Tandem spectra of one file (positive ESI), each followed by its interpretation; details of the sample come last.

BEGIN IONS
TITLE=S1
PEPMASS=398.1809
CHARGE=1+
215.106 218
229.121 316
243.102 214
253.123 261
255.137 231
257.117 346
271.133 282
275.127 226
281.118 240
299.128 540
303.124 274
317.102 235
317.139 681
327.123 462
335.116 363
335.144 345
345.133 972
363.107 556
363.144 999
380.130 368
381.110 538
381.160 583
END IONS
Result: Main product ions: 363.144 C19H23O7+, 345.133 C19H21O6+, 327.123 C19H19O5+, 317.139 C18H21O5+, 299.128 C18H19O4+, 257.117 C16H17O3+. Ion C19H28NO8+, likely [M+NH4]+ of C19H24O8; structure open. Retention time: 4.1 min.

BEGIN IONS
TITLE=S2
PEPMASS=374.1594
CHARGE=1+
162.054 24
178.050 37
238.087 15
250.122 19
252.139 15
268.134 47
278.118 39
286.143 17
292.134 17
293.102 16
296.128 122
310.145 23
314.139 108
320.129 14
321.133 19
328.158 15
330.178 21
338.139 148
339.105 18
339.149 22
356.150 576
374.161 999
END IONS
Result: Main product ions: 356.150 C20H22NO5+, 338.139 C20H20NO4+, 314.139 C18H20NO4+, 296.128 C18H18NO3+. Ion C20H24NO6+, likely [M+H]+ of C20H23NO6; structure open. Retention time: 3.8 min.

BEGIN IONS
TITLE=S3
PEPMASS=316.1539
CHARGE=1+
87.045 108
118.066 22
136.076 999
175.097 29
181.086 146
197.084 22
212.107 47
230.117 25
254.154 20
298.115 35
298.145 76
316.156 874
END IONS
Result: Ion formula C18H22NO4+; adduct and structure open. Retention time: 3.1 min.

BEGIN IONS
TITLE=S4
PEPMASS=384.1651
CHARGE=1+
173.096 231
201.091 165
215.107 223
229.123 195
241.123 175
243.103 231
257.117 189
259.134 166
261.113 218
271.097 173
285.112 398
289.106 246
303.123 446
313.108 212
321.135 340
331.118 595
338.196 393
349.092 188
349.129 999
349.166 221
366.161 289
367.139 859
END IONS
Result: Fragments: 367.139 C18H23O8+, 349.129 C18H21O7+, 331.118 C18H19O6+, 303.123 C17H19O5+. Ion C18H26NO8+, likely [M+NH4]+ of C18H22O8; structure open. Retention time: 3.7 min.

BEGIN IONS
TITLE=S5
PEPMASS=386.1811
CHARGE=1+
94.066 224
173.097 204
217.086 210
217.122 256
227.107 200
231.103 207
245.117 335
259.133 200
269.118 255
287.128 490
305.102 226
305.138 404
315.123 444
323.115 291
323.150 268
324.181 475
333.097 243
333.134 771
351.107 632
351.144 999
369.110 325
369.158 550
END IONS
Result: Ion formula C18H28NO8+; adduct and structure open. Retention time: 3.9 min.

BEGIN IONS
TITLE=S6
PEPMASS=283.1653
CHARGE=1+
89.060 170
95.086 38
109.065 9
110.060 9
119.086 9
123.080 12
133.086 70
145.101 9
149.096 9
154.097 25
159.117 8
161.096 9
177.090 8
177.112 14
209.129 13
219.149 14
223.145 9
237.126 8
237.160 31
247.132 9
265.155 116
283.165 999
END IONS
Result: Fragment formulas: 265.155 C14H21N2O3+, 237.160 C13H21N2O2+, 219.149 C13H19N2O+, 209.129 C11H17N2O2+, 123.080 C8H11O+, 95.086 C7H11+. Ion C14H23N2O4+, likely [M+H]+ of C14H22N2O4; structure open. Retention time: 3.5 min.

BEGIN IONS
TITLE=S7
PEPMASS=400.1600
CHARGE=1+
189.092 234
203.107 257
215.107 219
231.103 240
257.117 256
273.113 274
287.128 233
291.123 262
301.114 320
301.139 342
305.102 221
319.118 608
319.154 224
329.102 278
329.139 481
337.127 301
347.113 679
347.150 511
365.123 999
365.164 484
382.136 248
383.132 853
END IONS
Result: Ion C18H26NO9+, likely [M+NH4]+ of C18H22O9; structure open. Retention time: 3.7 min.

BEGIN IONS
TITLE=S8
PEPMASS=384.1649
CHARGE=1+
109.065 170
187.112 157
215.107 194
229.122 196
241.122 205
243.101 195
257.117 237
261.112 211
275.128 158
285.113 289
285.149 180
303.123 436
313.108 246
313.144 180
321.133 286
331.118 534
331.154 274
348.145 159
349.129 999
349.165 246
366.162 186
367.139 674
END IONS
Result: Main product ions: 367.139 C18H23O8+, 349.129 C18H21O7+. Ion C18H26NO8+, likely [M+NH4]+ of C18H22O8; structure open. Retention time: 3.9 min.

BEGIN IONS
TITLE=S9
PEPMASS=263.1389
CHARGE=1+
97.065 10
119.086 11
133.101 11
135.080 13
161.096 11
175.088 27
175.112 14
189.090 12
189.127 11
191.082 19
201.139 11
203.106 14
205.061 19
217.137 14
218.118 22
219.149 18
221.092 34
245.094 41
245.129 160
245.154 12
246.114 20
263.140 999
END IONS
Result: Fragment formulas: 246.114 C14H16NO3+, 245.129 C14H17N2O2+, 221.092 C11H13N2O3+, 218.118 C13H16NO2+, 205.061 C10H9N2O3+, 175.088 C10H11N2O+. Ion formula probably C14H19N2O3+. Retention time: 3.3 min.

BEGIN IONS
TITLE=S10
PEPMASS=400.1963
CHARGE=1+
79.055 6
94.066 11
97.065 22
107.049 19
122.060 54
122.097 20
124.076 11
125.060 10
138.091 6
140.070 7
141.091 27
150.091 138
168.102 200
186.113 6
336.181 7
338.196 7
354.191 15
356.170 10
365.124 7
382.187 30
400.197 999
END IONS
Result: Main product ions: 382.187 C19H28NO7+, 168.102 C9H14NO2+, 150.091 C9H12NO+, 122.060 C7H8NO+. Onetine, C19H29NO8, [M+H]+, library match (level 2). SMILES CC1CC(O)(C(C)O)C(=O)OC2CCN(C)CC=C(COC(=O)C1(C)O)C2=O. Retention time: 3.0 min.

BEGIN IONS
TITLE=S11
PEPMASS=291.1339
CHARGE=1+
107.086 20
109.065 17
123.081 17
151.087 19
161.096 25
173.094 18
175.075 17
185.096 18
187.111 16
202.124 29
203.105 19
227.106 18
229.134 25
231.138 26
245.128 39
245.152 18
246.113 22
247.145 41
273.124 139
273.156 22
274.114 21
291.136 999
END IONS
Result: Fragment formulas: 273.124 C15H17N2O3+, 247.145 C14H19N2O2+, 246.113 C14H16NO3+, 229.134 C14H17N2O+, 202.124 C13H16NO+, 161.096 C11H13O+. Ion C15H19N2O4+, likely [M+H]+ of C15H18N2O4; structure open. Retention time: 3.3 min.

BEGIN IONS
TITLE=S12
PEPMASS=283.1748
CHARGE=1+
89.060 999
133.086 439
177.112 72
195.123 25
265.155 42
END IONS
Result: Peaks explained: 195.123 C8H19O5+, 177.112 C8H17O4+, 133.086 C6H13O3+, 89.060 C4H9O2+. Putatively Hexaethylene glycol (C12H26O7, [M+H]+): C(COCCOCCOCCOCCO)OCCO. Retention time: 3.4 min.

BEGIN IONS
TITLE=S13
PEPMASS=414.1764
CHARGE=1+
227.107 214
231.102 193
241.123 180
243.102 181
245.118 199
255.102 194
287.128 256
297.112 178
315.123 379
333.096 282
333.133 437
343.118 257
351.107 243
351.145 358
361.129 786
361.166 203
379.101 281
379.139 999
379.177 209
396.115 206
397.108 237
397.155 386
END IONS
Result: Fragments: 379.139 C19H23O8+, 361.129 C19H21O7+, 333.133 C18H21O6+, 315.123 C18H19O5+. Ion C19H28NO9+, likely [M+NH4]+ of C19H24O9; structure open. Retention time: 3.7 min.

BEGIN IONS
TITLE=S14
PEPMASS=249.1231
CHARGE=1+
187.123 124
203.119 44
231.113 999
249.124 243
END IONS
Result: Fragment formulas: 231.113 C13H15N2O2+, 187.123 C12H15N2+. Ion C13H17N2O3+, likely [M+H]+ of C13H16N2O3; structure open. Retention time: 3.1 min.

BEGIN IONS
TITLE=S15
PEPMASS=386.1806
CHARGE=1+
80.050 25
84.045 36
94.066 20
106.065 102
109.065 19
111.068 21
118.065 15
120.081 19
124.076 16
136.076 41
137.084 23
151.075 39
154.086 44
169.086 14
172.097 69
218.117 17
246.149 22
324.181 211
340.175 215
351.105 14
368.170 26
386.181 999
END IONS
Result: Ion C18H28NO8+, likely [M+H]+ of C18H27NO8; structure open. Retention time: 3.3 min.

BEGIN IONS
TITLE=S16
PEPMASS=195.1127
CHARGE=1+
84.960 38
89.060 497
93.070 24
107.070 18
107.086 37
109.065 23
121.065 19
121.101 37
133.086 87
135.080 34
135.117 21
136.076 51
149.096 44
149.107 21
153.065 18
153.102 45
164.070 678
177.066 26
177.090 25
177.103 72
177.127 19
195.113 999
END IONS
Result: Ion formula C10H15N2O2+; adduct and structure open. Retention time: 2.0 min.

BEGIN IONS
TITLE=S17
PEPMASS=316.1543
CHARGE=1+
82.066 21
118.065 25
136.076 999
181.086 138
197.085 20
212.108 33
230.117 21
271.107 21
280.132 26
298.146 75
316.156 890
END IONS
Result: Main product ions: 181.086 C10H13O3+, 136.076 C8H10NO+. Ion formula C18H22NO4+; adduct and structure open. Retention time: 2.9 min.

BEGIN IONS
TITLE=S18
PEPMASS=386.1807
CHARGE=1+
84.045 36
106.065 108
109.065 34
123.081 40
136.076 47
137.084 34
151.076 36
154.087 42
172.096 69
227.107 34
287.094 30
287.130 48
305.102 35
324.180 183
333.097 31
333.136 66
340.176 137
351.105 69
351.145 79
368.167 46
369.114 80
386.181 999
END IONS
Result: Peaks explained: 340.176 C17H26NO6+, 324.180 C17H26NO5+, 106.065 C7H8N+. Ion C18H28NO8+, likely [M+H]+ of C18H27NO8; structure open. Retention time: 3.2 min.

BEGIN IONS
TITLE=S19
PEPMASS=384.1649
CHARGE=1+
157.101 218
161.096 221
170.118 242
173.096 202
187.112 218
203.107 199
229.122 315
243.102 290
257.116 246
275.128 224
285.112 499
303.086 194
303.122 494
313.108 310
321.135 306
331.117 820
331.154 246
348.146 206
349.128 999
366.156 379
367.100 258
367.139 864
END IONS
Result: Main product ions: 367.139 C18H23O8+, 366.156 C18H24NO7+, 349.128 C18H21O7+, 331.117 C18H19O6+, 303.122 C17H19O5+, 285.112 C17H17O4+. Ion formula C18H26NO8+; adduct and structure open. Retention time: 3.6 min.

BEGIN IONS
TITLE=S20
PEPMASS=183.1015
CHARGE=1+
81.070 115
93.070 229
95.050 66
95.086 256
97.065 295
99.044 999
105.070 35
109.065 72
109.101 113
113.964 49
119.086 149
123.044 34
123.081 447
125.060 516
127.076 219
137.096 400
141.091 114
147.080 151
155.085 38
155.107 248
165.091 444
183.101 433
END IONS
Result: Ion formula C10H15O3+; adduct and structure open. Retention time: 3.7 min.

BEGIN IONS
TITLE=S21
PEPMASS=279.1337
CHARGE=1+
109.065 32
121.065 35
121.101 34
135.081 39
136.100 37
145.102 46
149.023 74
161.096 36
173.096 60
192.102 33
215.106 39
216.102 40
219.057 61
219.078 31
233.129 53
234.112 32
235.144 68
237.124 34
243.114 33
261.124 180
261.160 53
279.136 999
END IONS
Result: Peaks explained: 261.124 C14H17N2O3+, 149.023 C8H5O3+. Ion formula probably C14H19N2O4+. Retention time: 3.2 min.

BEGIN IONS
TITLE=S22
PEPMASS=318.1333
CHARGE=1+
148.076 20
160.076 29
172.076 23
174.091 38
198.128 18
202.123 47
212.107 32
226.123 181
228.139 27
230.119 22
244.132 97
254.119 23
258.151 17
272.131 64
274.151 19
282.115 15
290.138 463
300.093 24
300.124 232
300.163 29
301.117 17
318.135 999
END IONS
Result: Main product ions: 300.124 C17H18NO4+, 290.138 C16H20NO4+, 226.123 C15H16NO+, 202.123 C13H16NO+. Ion formula C17H20NO5+; adduct and structure open. Retention time: 3.6 min.

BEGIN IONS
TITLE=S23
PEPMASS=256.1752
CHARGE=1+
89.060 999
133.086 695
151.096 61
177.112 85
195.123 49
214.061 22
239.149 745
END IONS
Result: Assigned ions: 239.149 C10H23O6+, 177.112 C8H17O4+, 133.086 C6H13O3+, 89.060 C4H9O2+. C10H22O6, seen as [M+NH4]+; assigned to pentaethylene glycol, OCCOCCOCCOCCOCCO. Likely class: Organooxygen compounds. Retention time: 3.0 min.
Structure candidates for C10H22O6 [M+NH4]+, most likely first: pentaethylene glycol, OCCOCCOCCOCCOCCO (91%); not listed (9%)

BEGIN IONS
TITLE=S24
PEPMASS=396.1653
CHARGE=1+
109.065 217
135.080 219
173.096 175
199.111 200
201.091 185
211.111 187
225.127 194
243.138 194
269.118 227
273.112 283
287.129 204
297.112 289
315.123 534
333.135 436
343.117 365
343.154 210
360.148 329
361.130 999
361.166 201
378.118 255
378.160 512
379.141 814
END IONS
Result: Fragment formulas: 361.130 C19H21O7+, 315.123 C18H19O5+, 297.112 C18H17O4+, 273.112 C16H17O4+, 269.118 C17H17O3+, 109.065 C7H9O+. Ion C19H26NO8+, likely [M+NH4]+ of C19H22O8; structure open. Retention time: 3.7 min.

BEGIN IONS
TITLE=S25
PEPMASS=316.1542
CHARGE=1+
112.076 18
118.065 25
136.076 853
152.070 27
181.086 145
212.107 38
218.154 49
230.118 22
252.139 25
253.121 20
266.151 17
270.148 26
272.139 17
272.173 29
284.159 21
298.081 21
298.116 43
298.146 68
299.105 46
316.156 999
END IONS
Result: Ion formula C18H22NO4+; adduct and structure open. Retention time: 2.8 min.

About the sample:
Source given for the study: environmental samples
Instrument: Q Exactive
Preparation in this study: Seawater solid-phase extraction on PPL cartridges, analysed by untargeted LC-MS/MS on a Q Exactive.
Material: coastal sea water DOM
Extract: PPL solid-phase extraction
Dataset: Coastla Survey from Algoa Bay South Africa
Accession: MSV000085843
